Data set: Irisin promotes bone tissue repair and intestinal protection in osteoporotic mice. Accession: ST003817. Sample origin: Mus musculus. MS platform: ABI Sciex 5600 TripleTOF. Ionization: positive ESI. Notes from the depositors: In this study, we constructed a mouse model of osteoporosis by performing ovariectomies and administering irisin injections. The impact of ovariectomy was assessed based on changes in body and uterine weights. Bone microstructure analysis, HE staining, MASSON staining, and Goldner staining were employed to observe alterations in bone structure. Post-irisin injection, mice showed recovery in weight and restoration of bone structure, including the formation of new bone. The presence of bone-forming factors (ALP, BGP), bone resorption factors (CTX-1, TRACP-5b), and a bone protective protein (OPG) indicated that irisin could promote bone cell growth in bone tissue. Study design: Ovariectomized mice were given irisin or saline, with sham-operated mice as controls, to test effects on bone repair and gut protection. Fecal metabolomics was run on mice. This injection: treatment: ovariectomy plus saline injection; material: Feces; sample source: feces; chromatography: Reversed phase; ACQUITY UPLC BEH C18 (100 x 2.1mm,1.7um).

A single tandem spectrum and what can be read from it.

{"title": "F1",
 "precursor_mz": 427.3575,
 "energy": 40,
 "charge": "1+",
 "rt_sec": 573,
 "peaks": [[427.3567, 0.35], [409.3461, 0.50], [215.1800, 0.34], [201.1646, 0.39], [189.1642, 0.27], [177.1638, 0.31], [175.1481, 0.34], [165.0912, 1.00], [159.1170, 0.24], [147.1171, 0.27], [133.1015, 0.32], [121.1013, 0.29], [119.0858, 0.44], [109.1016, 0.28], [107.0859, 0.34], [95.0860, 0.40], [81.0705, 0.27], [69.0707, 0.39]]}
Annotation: Ion formula C29H47O2+; adduct and structure open. Estimated probability 0.99.
Fragment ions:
69.0707 C5H9+
81.0705 C6H9+
95.0860 C7H11+
107.0859 C8H11+
109.1016 C8H13+
119.0858 C9H11+
121.1013 C9H13+
133.1015 C10H13+
147.1171 C11H15+
159.1170 C12H15+
165.0912 C10H13O2+
175.1481 C13H19+
177.1638 C13H21+
189.1642 C14H21+
201.1646 C15H21+
215.1800 C16H23+
409.3461 C29H45O+
427.3567 C29H47O2+ precursor
